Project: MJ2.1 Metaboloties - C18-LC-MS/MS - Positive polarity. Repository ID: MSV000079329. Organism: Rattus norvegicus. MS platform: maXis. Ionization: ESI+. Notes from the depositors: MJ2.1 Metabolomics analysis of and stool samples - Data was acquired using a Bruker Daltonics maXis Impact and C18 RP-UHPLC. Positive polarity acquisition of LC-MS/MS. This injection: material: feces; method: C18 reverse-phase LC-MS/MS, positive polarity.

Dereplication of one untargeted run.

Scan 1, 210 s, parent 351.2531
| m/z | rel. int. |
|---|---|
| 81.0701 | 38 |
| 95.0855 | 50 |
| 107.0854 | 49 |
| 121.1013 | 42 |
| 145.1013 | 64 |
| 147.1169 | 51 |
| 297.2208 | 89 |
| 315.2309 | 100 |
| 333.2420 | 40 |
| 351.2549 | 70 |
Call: Ion C21H35O4+, likely [M+H]+ of C21H34O4; structure open.
Annotated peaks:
m/z 351.2549 C21H35O4+ precursor
m/z 333.2420 C21H33O3+ (loss of H2O)
m/z 315.2309 C21H31O2+ (loss of 2 H2O)
m/z 297.2208 C21H29O+ (loss of 3 H2O)
m/z 147.1169 C11H15+
m/z 145.1013 C11H13+
m/z 121.1013 C9H13+
m/z 107.0854 C8H11+
m/z 95.0855 C7H11+
m/z 81.0701 C6H9+
Chance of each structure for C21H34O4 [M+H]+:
3alpha,20alpha,21-Trihydroxy-5beta-pregnane-11-one, CC12CC(=O)C3C(CCC4CC(O)CCC43C)C1CCC2C(O)CO: 0.30
Pregnanetriolone, CC(O)C1(O)CCC2C3CCC4CC(O)CCC4(C)C3C(=O)CC21C: 0.07
something else: 0.63

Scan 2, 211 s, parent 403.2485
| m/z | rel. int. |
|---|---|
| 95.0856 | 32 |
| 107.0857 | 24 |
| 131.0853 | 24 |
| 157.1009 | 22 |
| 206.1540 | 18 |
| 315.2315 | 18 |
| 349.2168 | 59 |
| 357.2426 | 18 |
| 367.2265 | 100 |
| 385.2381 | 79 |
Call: Composition C24H35O5+; not identified further.
Annotated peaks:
m/z 385.2381 C24H33O4+ (loss of H2O)
m/z 367.2265 C24H31O3+ (loss of 2 H2O)
m/z 357.2426 C23H33O3+ (loss of CH2O2)
m/z 349.2168 C24H29O2+ (loss of 3 H2O)
m/z 315.2315 C21H31O2+ (loss of C3H4O3)
m/z 157.1009 C12H13+
m/z 131.0853 C10H11+
m/z 107.0857 C8H11+
m/z 95.0856 C7H11+

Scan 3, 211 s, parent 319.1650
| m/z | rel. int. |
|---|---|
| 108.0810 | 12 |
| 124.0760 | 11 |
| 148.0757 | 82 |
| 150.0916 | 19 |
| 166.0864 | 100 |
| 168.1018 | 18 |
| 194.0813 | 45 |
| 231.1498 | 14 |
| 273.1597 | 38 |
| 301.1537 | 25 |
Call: Ion C17H23N2O4+, likely [M+H]+ of C17H22N2O4; structure open.
Annotated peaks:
m/z 301.1537 C17H21N2O3+ (loss of H2O)
m/z 273.1597 C16H21N2O2+ (loss of CH2O2)
m/z 231.1498 C14H19N2O+ (loss of C3H4O3)
m/z 194.0813 C10H12NO3+ (loss of C7H11NO)
m/z 168.1018 C9H14NO2+ (loss of C8H9NO2)
m/z 166.0864 C9H12NO2+ (loss of C8H11NO2)
m/z 150.0916 C9H12NO+ (loss of C8H11NO3)
m/z 148.0757 C9H10NO+ (loss of C8H13NO3)
m/z 124.0760 C7H10NO+ (loss of C10H13NO3)
m/z 108.0810 C7H10N+

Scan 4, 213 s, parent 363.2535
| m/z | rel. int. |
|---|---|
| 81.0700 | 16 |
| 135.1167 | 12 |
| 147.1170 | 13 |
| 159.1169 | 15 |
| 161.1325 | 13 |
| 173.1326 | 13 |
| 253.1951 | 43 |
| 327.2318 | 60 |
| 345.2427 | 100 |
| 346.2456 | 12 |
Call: Ion C22H35O4+, likely [M+H]+ of C22H34O4; structure open.
Annotated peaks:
m/z 345.2427 C22H33O3+ (loss of H2O)
m/z 327.2318 C22H31O2+ (loss of 2 H2O)
m/z 253.1951 C19H25+ (loss of C3H10O4)
m/z 173.1326 C13H17+ (loss of C9H18O4)
m/z 161.1325 C12H17+
m/z 159.1169 C12H15+
m/z 147.1170 C11H15+
m/z 135.1167 C10H15+
m/z 81.0700 C6H9+
Chance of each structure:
Dinorhyocholic acid, CC(C(=O)O)C1CCC2C3C(O)C(O)C4CC(O)CCC4(C)C3CCC12C as [M+H-H2O]+: 0.12
CC1C(=O)OC2CC3C4CCC5CC(O)C(O)CC5(C)C4CCC3(C)C21 as [M+H]+: 0.09
CC(C(=O)O)C1CCC2C3CCC4CC(O)CCC4(C)C3C(=O)CC12C as [M+H]+: 0.08
Dinoravicholic acid, CC(C(=O)O)C1C(O)CC2C3C(O)CC4CC(O)CCC4(C)C3CCC21C as [M+H-H2O]+: 0.07
something else: 0.64

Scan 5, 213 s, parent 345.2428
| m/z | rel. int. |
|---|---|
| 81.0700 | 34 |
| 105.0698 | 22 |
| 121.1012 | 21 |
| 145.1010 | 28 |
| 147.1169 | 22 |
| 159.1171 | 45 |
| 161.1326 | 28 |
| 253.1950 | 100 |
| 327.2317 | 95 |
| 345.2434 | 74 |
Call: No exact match. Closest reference: pregnenolone, CC(=O)C1CCC2C3CC=C4CC(O)CCC4(C)C3CCC12C ([M+H]+ 317.2475), shifted by +27.9949 (+CO). Likely C22H32O3, observed as [M+H]+. Treat the relationship as a lead only. Co-elutes with 4, which gives this ion as a fragment: possibly formed in the source.
Annotated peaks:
m/z 345.2434 C22H33O3+ precursor
m/z 327.2317 C22H31O2+ (loss of H2O)
m/z 161.1326 C12H17+ (loss of C10H16O3)
m/z 159.1171 C12H15+ (loss of C10H18O3)
m/z 147.1169 C11H15+ (loss of C11H18O3)
m/z 145.1010 C11H13+
m/z 121.1012 C9H13+
m/z 105.0698 C8H9+
m/z 81.0700 C6H9+

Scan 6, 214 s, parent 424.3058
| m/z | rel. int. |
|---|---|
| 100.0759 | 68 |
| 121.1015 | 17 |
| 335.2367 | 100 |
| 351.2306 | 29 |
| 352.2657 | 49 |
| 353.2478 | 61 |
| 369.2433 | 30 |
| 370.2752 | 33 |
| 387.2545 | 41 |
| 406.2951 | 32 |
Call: Composition C24H42NO5+; not identified further. Likely class: Steroids and steroid derivatives.
Annotated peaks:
m/z 406.2951 C24H40NO4+ (loss of H2O)
m/z 370.2752 C24H36NO2+ (loss of 3 H2O)
m/z 353.2478 C24H33O2+ (loss of H9NO3)
m/z 335.2367 C24H31O+ (loss of H11NO4)
m/z 121.1015 C9H13+
m/z 100.0759 C5H10NO+

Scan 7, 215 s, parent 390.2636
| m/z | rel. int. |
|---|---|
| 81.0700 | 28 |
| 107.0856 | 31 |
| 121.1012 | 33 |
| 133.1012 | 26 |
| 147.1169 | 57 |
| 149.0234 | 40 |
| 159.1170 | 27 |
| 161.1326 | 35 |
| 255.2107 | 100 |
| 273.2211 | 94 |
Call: Composition C23H36NO4+; not identified further.
Annotated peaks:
m/z 273.2211 C19H29O+ (loss of C4H7NO3)
m/z 255.2107 C19H27+ (loss of C4H9NO4)
m/z 161.1326 C12H17+
m/z 159.1170 C12H15+
m/z 149.0234 C8H5O3+
m/z 147.1169 C11H15+
m/z 133.1012 C10H13+
m/z 121.1012 C9H13+
m/z 107.0856 C8H11+
m/z 81.0700 C6H9+

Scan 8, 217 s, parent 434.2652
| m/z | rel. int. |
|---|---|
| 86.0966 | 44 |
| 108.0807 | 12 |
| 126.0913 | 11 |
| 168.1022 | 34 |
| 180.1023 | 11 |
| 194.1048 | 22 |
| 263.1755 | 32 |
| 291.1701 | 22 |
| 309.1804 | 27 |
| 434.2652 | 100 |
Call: Composition C23H36N3O5+; not identified further.
Annotated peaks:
m/z 434.2652 C23H36N3O5+ precursor
m/z 309.1804 C16H25N2O4+ (loss of C7H11NO)
m/z 291.1701 C16H23N2O3+ (loss of C7H13NO2)
m/z 263.1755 C15H23N2O2+ (loss of C8H13NO3)
m/z 194.1048 C10H14N2O2+•
m/z 180.1023 C10H14NO2+
m/z 168.1022 C9H14NO2+
m/z 126.0913 C7H12NO+
m/z 108.0807 C7H10N+
m/z 86.0966 C5H12N+

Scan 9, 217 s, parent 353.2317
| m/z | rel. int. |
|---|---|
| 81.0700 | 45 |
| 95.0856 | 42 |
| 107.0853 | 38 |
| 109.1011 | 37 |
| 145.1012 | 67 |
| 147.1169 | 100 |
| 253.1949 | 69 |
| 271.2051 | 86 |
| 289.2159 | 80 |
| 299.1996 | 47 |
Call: Composition C20H33O5+; not identified further.
Annotated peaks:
m/z 299.1996 C20H27O2+ (loss of 3 H2O)
m/z 289.2159 C19H29O2+ (loss of CH2O2 + H2O)
m/z 271.2051 C19H27O+ (loss of CH6O4)
m/z 253.1949 C19H25+ (loss of CH8O5)
m/z 147.1169 C11H15+
m/z 145.1012 C11H13+
m/z 109.1011 C8H13+
m/z 107.0853 C8H11+
m/z 95.0856 C7H11+
m/z 81.0700 C6H9+

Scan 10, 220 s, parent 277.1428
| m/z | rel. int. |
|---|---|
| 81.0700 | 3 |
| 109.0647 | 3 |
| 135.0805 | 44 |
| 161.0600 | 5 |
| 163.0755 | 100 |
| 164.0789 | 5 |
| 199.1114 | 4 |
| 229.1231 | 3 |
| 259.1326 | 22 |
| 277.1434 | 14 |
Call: Composition C16H21O4+; not identified further.
Annotated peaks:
m/z 277.1434 C16H21O4+ precursor
m/z 259.1326 C16H19O3+ (loss of H2O)
m/z 199.1114 C14H15O+ (loss of C2H6O3)
m/z 163.0755 C10H11O2+ (loss of C6H10O2)
m/z 161.0600 C10H9O2+ (loss of C6H12O2)
m/z 135.0805 C9H11O+ (loss of C7H10O3)

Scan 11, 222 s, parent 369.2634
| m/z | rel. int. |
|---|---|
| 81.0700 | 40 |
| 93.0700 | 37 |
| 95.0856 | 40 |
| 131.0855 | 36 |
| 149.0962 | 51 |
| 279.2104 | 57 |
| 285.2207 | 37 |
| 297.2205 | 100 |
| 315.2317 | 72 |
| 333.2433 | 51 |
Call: Ion C21H37O5+, likely [M+H]+ of C21H36O5; structure open.
Annotated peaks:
m/z 333.2433 C21H33O3+ (loss of 2 H2O)
m/z 315.2317 C21H31O2+ (loss of 3 H2O)
m/z 297.2205 C21H29O+ (loss of H8O4)
m/z 285.2207 C20H29O+ (loss of CH8O4)
m/z 279.2104 C21H27+ (loss of H10O5)
m/z 149.0962 C10H13O+
m/z 131.0855 C10H11+
m/z 95.0856 C7H11+
m/z 93.0700 C7H9+
m/z 81.0700 C6H9+
Chance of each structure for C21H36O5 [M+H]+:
Beta-Cortol, CC12CCC(O)CC1CCC1C2C(O)CC2(C)C1CCC2(O)C(O)CO: 0.17
CC(O)C1CC(O)C2(O)C3CCC4CC(O)CCC4(CO)C3CCC12C: 0.04
something else: 0.79

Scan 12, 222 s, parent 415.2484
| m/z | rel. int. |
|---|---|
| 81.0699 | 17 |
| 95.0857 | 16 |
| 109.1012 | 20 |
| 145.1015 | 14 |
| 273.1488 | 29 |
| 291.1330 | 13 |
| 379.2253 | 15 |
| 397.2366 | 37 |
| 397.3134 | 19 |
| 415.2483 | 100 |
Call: Level 4: C25H35O5+.
Annotated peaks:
m/z 415.2483 C25H35O5+ precursor
m/z 397.2366 C25H33O4+ (loss of H2O)
m/z 273.1488 C17H21O3+ (loss of C8H14O2)
m/z 145.1015 C11H13+
m/z 109.1012 C8H13+
m/z 95.0857 C7H11+
m/z 81.0699 C6H9+

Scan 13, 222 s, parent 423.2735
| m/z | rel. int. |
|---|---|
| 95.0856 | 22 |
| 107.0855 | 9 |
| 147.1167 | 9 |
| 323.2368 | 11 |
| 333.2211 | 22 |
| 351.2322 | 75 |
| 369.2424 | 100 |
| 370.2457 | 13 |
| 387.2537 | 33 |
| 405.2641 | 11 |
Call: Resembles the [M+H]+ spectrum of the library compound (CC(CCC(=O)O)C1CCC2C3C(=O)C(O)C4CC(O)CCC4(C)C3CCC12C, m/z 407.2792); the precursor differs by +O. So [M+H]+ of C24H38O6. Treat the relationship as a lead only.
Annotated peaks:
m/z 405.2641 C24H37O5+ (loss of H2O)
m/z 387.2537 C24H35O4+ (loss of 2 H2O)
m/z 369.2424 C24H33O3+ (loss of 3 H2O)
m/z 351.2322 C24H31O2+ (loss of H8O4)
m/z 333.2211 C24H29O+ (loss of H10O5)
m/z 323.2368 C23H31O+ (loss of CH8O5)
m/z 147.1167 C11H15+
m/z 107.0855 C8H11+
m/z 95.0856 C7H11+

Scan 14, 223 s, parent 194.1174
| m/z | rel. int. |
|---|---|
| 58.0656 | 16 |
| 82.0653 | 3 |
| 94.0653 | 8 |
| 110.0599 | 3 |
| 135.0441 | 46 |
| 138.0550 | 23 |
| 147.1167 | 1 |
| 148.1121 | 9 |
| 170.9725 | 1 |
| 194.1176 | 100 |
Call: Composition C11H16NO2+; not identified further.
Annotated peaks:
m/z 194.1176 C11H16NO2+ precursor
m/z 148.1121 C10H14N+ (loss of CH2O2)
m/z 138.0550 C7H8NO2+ (loss of C4H8)
m/z 135.0441 C8H7O2+ (loss of C3H9N)
m/z 110.0599 C6H8NO+ (loss of C5H8O)
m/z 94.0653 C6H8N+ (loss of C5H8O2)
m/z 82.0653 C5H8N+ (loss of C6H8O2)
m/z 58.0656 C3H8N+ (loss of C8H8O2)

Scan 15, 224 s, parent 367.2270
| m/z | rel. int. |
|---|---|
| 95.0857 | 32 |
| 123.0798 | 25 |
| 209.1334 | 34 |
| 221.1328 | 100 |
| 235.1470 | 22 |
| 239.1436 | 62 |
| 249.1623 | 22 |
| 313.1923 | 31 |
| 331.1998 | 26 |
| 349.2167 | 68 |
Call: Tentative composition C24H31O3+.
Annotated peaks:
m/z 349.2167 C24H29O2+ (loss of H2O)
m/z 239.1436 C17H19O+ (loss of C7H12O2)
m/z 221.1328 C17H17+ (loss of C7H14O3)
m/z 209.1334 C16H17+ (loss of C8H14O3)
m/z 123.0798 C8H11O+
m/z 95.0857 C7H11+

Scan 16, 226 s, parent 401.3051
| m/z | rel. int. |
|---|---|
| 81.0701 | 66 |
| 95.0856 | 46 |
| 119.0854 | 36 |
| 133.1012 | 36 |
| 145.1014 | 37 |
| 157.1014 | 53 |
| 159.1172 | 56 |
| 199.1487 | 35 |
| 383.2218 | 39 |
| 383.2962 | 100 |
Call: Composition C26H41O3+; not identified further.
Annotated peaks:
m/z 383.2962 C26H39O2+ (loss of H2O)
m/z 199.1487 C15H19+
m/z 159.1172 C12H15+
m/z 157.1014 C12H13+
m/z 145.1014 C11H13+
m/z 133.1012 C10H13+
m/z 119.0854 C9H11+
m/z 95.0856 C7H11+
m/z 81.0701 C6H9+

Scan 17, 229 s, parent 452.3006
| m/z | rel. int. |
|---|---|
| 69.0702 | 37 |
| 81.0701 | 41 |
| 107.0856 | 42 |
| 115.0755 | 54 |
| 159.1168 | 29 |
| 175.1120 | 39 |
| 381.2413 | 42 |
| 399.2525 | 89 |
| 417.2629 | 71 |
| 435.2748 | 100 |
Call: Tentative composition C25H42NO6+.
Annotated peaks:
m/z 435.2748 C25H39O6+ (loss of NH3)
m/z 417.2629 C25H37O5+ (loss of H2O + NH3)
m/z 399.2525 C25H35O4+ (loss of 2 H2O + NH3)
m/z 381.2413 C25H33O3+ (loss of H9NO3)
m/z 175.1120 C12H15O+
m/z 159.1168 C12H15+
m/z 115.0755 C6H11O2+
m/z 107.0856 C8H11+
m/z 81.0701 C6H9+
m/z 69.0702 C5H9+

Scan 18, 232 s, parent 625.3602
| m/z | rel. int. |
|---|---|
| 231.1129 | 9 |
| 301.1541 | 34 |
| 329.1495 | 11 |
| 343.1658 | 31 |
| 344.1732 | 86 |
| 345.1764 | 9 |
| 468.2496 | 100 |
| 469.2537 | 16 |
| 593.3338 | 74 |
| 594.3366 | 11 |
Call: Ion C34H49N4O7+, likely [M+H]+ of C34H48N4O7; structure open.
Annotated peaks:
m/z 593.3338 C33H45N4O6+ (loss of CH4O)
m/z 468.2496 C26H34N3O5+ (loss of C8H15NO2)
m/z 344.1732 C19H24N2O4+•
m/z 343.1658 C19H23N2O4+
m/z 329.1495 C18H21N2O4+
m/z 301.1541 C17H21N2O3+
m/z 231.1129 C13H15N2O2+

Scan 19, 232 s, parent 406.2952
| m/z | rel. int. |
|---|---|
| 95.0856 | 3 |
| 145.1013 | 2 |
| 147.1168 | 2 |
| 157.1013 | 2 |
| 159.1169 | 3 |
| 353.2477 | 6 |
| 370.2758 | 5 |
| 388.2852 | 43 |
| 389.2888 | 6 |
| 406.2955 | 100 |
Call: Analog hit: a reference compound | COC(=O)CCC(C)C1CCC2C3CC(=O)C4CC(O)CCC4(C)C3CCC12C | [M+H]+ | delta +0.9952 | +N -CH. Formula C24H39NO4, [M+H]+. Treat the relationship as a lead only.
Annotated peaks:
m/z 406.2955 C24H40NO4+ precursor
m/z 388.2852 C24H38NO3+ (loss of H2O)
m/z 370.2758 C24H36NO2+ (loss of 2 H2O)
m/z 159.1169 C12H15+
m/z 157.1013 C12H13+
m/z 147.1168 C11H15+
m/z 145.1013 C11H13+
m/z 95.0856 C7H11+

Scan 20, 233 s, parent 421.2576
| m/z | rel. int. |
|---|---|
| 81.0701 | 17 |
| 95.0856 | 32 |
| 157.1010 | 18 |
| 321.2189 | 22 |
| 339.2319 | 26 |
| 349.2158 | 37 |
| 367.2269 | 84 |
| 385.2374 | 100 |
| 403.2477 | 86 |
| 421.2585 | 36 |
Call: Composition C24H37O6+; not identified further. Likely class: Steroids and steroid derivatives.
Annotated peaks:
m/z 421.2585 C24H37O6+ precursor
m/z 403.2477 C24H35O5+ (loss of H2O)
m/z 385.2374 C24H33O4+ (loss of 2 H2O)
m/z 367.2269 C24H31O3+ (loss of 3 H2O)
m/z 349.2158 C24H29O2+ (loss of H8O4)
m/z 339.2319 C23H31O2+ (loss of CH6O4)
m/z 157.1010 C12H13+
m/z 95.0856 C7H11+
m/z 81.0701 C6H9+

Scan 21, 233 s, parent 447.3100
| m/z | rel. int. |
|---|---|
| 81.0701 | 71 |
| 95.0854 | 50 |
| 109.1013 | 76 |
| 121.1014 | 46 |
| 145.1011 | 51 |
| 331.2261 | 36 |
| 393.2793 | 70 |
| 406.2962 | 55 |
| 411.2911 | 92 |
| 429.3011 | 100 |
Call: Composition C27H43O5+; not identified further. Likely class: Steroids and steroid derivatives.
Annotated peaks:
m/z 429.3011 C27H41O4+ (loss of H2O)
m/z 411.2911 C27H39O3+ (loss of 2 H2O)
m/z 393.2793 C27H37O2+ (loss of 3 H2O)
m/z 331.2261 C21H31O3+ (loss of C6H12O2)
m/z 145.1011 C11H13+
m/z 121.1014 C9H13+
m/z 109.1013 C8H13+
m/z 95.0854 C7H11+
m/z 81.0701 C6H9+

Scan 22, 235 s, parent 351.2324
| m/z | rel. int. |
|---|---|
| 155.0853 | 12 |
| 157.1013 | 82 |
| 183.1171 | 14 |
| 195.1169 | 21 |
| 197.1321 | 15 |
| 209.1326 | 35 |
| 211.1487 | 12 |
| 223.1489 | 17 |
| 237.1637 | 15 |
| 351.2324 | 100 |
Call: Composition C24H31O2+; not identified further.
Annotated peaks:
m/z 351.2324 C24H31O2+ precursor
m/z 237.1637 C18H21+ (loss of C6H10O2)
m/z 223.1489 C17H19+ (loss of C7H12O2)
m/z 211.1487 C16H19+ (loss of C8H12O2)
m/z 209.1326 C16H17+ (loss of C8H14O2)
m/z 197.1321 C15H17+ (loss of C9H14O2)
m/z 195.1169 C15H15+ (loss of C9H16O2)
m/z 183.1171 C14H15+ (loss of C10H16O2)
m/z 157.1013 C12H13+ (loss of C12H18O2)
m/z 155.0853 C12H11+ (loss of C12H20O2)

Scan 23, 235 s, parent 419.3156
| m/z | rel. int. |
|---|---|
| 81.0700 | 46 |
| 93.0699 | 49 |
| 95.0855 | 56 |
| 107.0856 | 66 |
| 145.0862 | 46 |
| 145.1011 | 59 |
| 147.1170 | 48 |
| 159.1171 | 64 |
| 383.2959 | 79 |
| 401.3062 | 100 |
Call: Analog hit: cholic acid | CC(CCC(=O)O)C1CCC2C3C(O)CC4CC(O)CCC4(C)C3CC(O)C12C | [M+H-H2O]+ | delta +28.0313 | +C2H4. That gives C26H43O4+. Treat the relationship as a lead only.
Annotated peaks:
m/z 401.3062 C26H41O3+ (loss of H2O)
m/z 383.2959 C26H39O2+ (loss of 2 H2O)
m/z 159.1171 C12H15+
m/z 147.1170 C11H15+
m/z 145.1011 C11H13+
m/z 107.0856 C8H11+
m/z 95.0855 C7H11+
m/z 93.0699 C7H9+
m/z 81.0700 C6H9+

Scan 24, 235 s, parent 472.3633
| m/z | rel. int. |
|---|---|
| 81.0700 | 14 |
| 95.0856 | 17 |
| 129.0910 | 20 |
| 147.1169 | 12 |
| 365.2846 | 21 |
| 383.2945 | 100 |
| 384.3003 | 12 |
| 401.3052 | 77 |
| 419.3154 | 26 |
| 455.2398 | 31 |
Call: Ion C26H50NO6+, likely [M+NH4]+ of C26H46O6; structure open.
Annotated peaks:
m/z 419.3154 C26H43O4+ (loss of 2 H2O + NH3)
m/z 401.3052 C26H41O3+ (loss of H9NO3)
m/z 383.2945 C26H39O2+ (loss of H11NO4)
m/z 147.1169 C11H15+
m/z 129.0910 C7H13O2+
m/z 95.0856 C7H11+
m/z 81.0700 C6H9+

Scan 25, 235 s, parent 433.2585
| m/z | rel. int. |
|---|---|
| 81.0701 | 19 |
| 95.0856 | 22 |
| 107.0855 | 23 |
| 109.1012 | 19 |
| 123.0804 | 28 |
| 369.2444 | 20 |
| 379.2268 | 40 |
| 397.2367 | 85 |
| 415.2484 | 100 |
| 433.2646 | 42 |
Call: Composition C25H37O6+; not identified further.
Annotated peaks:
m/z 415.2484 C25H35O5+ (loss of H2O)
m/z 397.2367 C25H33O4+ (loss of 2 H2O)
m/z 379.2268 C25H31O3+ (loss of 3 H2O)
m/z 123.0804 C8H11O+
m/z 109.1012 C8H13+
m/z 107.0855 C8H11+
m/z 95.0856 C7H11+
m/z 81.0701 C6H9+
Chance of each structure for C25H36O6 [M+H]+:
Erinacine E, CC(C)C1=C2C3CC=C4C(O)C5(O)COC6OC(C4C6(O)C5O)C3(C)CCC2(C)CC1: 0.11
something else: 0.89

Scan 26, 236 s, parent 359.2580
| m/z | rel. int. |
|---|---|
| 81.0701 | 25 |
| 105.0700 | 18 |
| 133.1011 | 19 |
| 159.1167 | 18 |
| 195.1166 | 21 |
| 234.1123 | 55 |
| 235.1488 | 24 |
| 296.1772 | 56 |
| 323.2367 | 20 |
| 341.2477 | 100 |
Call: Composition C23H35O3+; not identified further.
Annotated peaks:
m/z 341.2477 C23H33O2+ (loss of H2O)
m/z 323.2367 C23H31O+ (loss of 2 H2O)
m/z 195.1166 C15H15+ (loss of C8H20O3)
m/z 159.1167 C12H15+
m/z 133.1011 C10H13+
m/z 105.0700 C8H9+
m/z 81.0701 C6H9+
Chance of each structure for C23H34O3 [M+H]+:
CC12CCC(O)CC1CCC1C2CCC2(C)C(C3=CC(=O)OC3)CCC12: 0.13
CC12CCC(O)CC1CCC1C2CCC23CC4COC4C(=O)C2CCC13: 0.12
C=C1CC2(CCC3(C)C(CCC4C5CCC(O)C5(C)CCC43)C2)OC1=O: 0.06
CC12CCCCC1CCC1C2CCC2(C)C(C3=CC(=O)OC3)CCC12O: 0.03
something else: 0.66

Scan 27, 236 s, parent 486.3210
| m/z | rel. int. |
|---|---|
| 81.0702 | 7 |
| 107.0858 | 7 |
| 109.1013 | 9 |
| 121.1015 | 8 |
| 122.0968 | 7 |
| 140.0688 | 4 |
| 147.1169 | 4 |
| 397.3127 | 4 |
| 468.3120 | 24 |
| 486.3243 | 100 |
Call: Composition C29H44NO5+; not identified further.
Annotated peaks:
m/z 486.3243 C29H44NO5+ precursor
m/z 468.3120 C29H42NO4+ (loss of H2O)
m/z 147.1169 C11H15+
m/z 122.0968 C8H12N+
m/z 121.1015 C9H13+
m/z 109.1013 C8H13+
m/z 107.0858 C8H11+
m/z 81.0702 C6H9+

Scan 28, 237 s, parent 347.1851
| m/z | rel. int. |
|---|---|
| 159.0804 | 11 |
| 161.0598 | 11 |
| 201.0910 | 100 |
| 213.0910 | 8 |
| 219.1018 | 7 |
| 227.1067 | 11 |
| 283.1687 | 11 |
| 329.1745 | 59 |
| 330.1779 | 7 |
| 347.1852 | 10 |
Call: Composition C20H27O5+; not identified further.
Annotated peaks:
m/z 347.1852 C20H27O5+ precursor
m/z 329.1745 C20H25O4+ (loss of H2O)
m/z 283.1687 C19H23O2+ (loss of CH2O2 + H2O)
m/z 227.1067 C15H15O2+ (loss of C5H12O3)
m/z 219.1018 C13H15O3+ (loss of C7H12O2)
m/z 213.0910 C14H13O2+ (loss of C6H14O3)
m/z 201.0910 C13H13O2+ (loss of C7H14O3)
m/z 161.0598 C10H9O2+ (loss of C10H18O3)
m/z 159.0804 C11H11O+ (loss of C9H16O4)

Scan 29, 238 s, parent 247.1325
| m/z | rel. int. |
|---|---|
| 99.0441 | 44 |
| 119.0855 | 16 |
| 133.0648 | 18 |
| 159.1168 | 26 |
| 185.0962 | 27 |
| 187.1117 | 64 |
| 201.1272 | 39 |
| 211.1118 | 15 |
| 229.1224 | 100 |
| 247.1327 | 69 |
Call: Composition C15H19O3+; not identified further.
Annotated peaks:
m/z 247.1327 C15H19O3+ precursor
m/z 229.1224 C15H17O2+ (loss of H2O)
m/z 211.1118 C15H15O+ (loss of 2 H2O)
m/z 201.1272 C14H17O+ (loss of CH2O2)
m/z 187.1117 C13H15O+ (loss of C2H4O2)
m/z 185.0962 C13H13O+ (loss of C2H6O2)
m/z 159.1168 C12H15+ (loss of C3H4O3)
m/z 133.0648 C9H9O+ (loss of C6H10O2)
m/z 119.0855 C9H11+ (loss of C6H8O3)
m/z 99.0441 C5H7O2+ (loss of C10H12O)

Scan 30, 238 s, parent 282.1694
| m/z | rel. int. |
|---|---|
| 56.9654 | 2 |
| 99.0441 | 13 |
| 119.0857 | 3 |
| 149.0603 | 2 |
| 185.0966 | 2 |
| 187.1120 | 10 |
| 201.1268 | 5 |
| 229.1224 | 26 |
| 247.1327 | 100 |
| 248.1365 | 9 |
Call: Ion C15H24NO4+, likely [M+NH4]+ of C15H20O4; structure open.
Annotated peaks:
m/z 247.1327 C15H19O3+ (loss of H2O + NH3)
m/z 229.1224 C15H17O2+ (loss of 2 H2O + NH3)
m/z 201.1268 C14H17O+ (loss of CH7NO3)
m/z 187.1120 C13H15O+ (loss of C2H9NO3)
m/z 99.0441 C5H7O2+ (loss of C10H17NO2)

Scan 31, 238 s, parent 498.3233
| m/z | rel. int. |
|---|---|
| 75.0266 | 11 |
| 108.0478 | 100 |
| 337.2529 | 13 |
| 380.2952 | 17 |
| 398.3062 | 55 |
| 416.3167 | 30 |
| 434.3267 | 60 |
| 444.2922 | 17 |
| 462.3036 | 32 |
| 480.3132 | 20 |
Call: Ion C27H48NO5S+, likely [M+H]+ of C27H47NO5S; structure open. Likely class: Steroids and steroid derivatives.
Annotated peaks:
m/z 480.3132 C27H46NO4S+ (loss of H2O)
m/z 462.3036 C27H44NO3S+ (loss of 2 H2O)
m/z 444.2922 C27H42NO2S+ (loss of 3 H2O)
m/z 434.3267 C26H44NO4+ (loss of CH4OS)
m/z 416.3167 C26H42NO3+ (loss of CH6O2S)
m/z 398.3062 C26H40NO2+ (loss of CH8O3S)
m/z 380.2952 C26H38NO+ (loss of CH10O4S)
m/z 337.2529 C24H33O+ (loss of C3H15NO4S)
m/z 108.0478 C3H10NOS+
m/z 75.0266 C3H7S+
Chance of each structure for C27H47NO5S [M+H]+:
CC(CCC(=O)NCCS(C)=O)C1CCC2C3C(O)CC4CC(O)CCC4(C)C3CC(O)C12C: 0.19
CC(CCC(=O)NCCS(C)=O)C1CCC2C3C(O)C(O)C4CC(O)CCC4(C)C3CCC12C (in silico): 0.11
something else: 0.70

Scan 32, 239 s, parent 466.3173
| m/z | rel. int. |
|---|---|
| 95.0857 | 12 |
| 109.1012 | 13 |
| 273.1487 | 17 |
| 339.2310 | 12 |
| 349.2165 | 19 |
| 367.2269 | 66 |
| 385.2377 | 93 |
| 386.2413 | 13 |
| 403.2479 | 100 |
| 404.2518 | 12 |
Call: Ion C26H44NO6+, likely [M+NH4]+ of C26H40O6; structure open.
Annotated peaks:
m/z 403.2479 C24H35O5+ (loss of C2H9NO)
m/z 385.2377 C24H33O4+ (loss of C2H11NO2)
m/z 367.2269 C24H31O3+ (loss of C2H13NO3)
m/z 349.2165 C24H29O2+ (loss of C2H15NO4)
m/z 339.2310 C23H31O2+ (loss of C3H13NO4)
m/z 109.1012 C8H13+
m/z 95.0857 C7H11+

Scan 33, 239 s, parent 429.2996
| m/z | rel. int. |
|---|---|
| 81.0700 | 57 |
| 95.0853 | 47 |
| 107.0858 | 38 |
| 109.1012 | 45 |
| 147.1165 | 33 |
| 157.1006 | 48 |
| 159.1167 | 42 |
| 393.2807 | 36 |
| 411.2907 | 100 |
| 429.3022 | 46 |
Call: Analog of 9-acetyl-17-hydroxy-10,14-dimethyl-20-oxahexacyclo[11.9.0.0<2,10>.0<4,9>.0<14, 19>.0<19,21>]docosane (CC(=O)C12CCCCC1CC1C3CC4OC45CC(O)CCC5(C)C3CCC12C); mass difference +42.0106, +C2H2O. So [M+H]+ of C27H40O4. The scaffold is a hypothesis.
Annotated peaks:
m/z 429.3022 C27H41O4+ precursor
m/z 411.2907 C27H39O3+ (loss of H2O)
m/z 393.2807 C27H37O2+ (loss of 2 H2O)
m/z 159.1167 C12H15+
m/z 157.1006 C12H13+
m/z 147.1165 C11H15+
m/z 109.1012 C8H13+
m/z 107.0858 C8H11+
m/z 95.0853 C7H11+
m/z 81.0700 C6H9+

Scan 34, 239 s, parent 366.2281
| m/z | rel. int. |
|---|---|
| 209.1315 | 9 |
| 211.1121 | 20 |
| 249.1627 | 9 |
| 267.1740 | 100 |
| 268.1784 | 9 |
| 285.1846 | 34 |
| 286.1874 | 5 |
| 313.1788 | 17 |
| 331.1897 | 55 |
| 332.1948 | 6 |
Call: Ion C20H32NO5+, likely [M+NH4]+ of C20H28O5; structure open.
Annotated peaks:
m/z 331.1897 C20H27O4+ (loss of H2O + NH3)
m/z 313.1788 C20H25O3+ (loss of 2 H2O + NH3)
m/z 285.1846 C19H25O2+ (loss of CH7NO3)
m/z 267.1740 C19H23O+ (loss of CH9NO4)

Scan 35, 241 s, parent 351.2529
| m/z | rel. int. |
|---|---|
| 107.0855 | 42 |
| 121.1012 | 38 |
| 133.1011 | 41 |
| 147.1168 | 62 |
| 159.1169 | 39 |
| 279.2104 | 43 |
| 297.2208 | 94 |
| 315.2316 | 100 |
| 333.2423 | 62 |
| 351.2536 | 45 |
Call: Level 3: related to the [M+H-H2O]+ ion of aphidicolin, CC1(CO)C(O)CCC2(C)C1CCC1CC3CC12CCC3(O)CO, with +CH2O (+30.0106 Da). That gives C21H35O4+. The formula is firmer than the structure.
Annotated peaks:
m/z 351.2536 C21H35O4+ precursor
m/z 333.2423 C21H33O3+ (loss of H2O)
m/z 315.2316 C21H31O2+ (loss of 2 H2O)
m/z 297.2208 C21H29O+ (loss of 3 H2O)
m/z 159.1169 C12H15+ (loss of C9H20O4)
m/z 147.1168 C11H15+
m/z 133.1011 C10H13+
m/z 121.1012 C9H13+
m/z 107.0855 C8H11+

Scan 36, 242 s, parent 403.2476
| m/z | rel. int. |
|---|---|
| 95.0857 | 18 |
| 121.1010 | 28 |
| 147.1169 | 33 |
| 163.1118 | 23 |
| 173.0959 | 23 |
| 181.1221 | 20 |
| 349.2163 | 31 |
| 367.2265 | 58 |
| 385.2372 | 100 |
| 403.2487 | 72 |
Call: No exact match. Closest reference: a known compound, CC(CCC(=O)O)C1CCC2C3C(=O)CC4CC(=O)CCC4(C)C3CCC12C ([M+H]+ 389.2686), shifted by +13.9793 (+O -H2). So [M+H]+ of C24H34O5. The scaffold is a hypothesis. May be an in-source fragment of 32.
Annotated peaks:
m/z 403.2487 C24H35O5+ precursor
m/z 385.2372 C24H33O4+ (loss of H2O)
m/z 367.2265 C24H31O3+ (loss of 2 H2O)
m/z 349.2163 C24H29O2+ (loss of 3 H2O)
m/z 181.1221 C11H17O2+
m/z 173.0959 C12H13O+
m/z 163.1118 C11H15O+
m/z 147.1169 C11H15+
m/z 121.1010 C9H13+
m/z 95.0857 C7H11+

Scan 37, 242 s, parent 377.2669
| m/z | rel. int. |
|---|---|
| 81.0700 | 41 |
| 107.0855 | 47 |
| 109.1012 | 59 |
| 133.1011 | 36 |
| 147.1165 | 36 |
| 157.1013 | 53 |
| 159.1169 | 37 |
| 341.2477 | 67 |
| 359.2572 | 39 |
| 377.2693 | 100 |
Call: Tentative composition C23H37O4+.
Annotated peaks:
m/z 377.2693 C23H37O4+ precursor
m/z 359.2572 C23H35O3+ (loss of H2O)
m/z 341.2477 C23H33O2+ (loss of 2 H2O)
m/z 159.1169 C12H15+
m/z 157.1013 C12H13+
m/z 147.1165 C11H15+
m/z 133.1011 C10H13+
m/z 109.1012 C8H13+
m/z 107.0855 C8H11+
m/z 81.0700 C6H9+

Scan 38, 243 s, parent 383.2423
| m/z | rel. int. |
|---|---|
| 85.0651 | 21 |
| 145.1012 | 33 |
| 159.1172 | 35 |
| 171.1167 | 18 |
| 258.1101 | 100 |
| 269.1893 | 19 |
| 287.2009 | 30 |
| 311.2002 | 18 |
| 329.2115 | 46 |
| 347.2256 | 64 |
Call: Ion C21H35O6+, likely [M+H]+ of C21H34O6; structure open.
Annotated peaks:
m/z 329.2115 C21H29O3+ (loss of 3 H2O)
m/z 311.2002 C21H27O2+ (loss of H8O4)
m/z 287.2009 C19H27O2+ (loss of C2H8O4)
m/z 269.1893 C19H25O+ (loss of C2H10O5)
m/z 258.1101 C12H18O6+•
m/z 171.1167 C13H15+
m/z 159.1172 C12H15+
m/z 145.1012 C11H13+
m/z 85.0651 C5H9O+
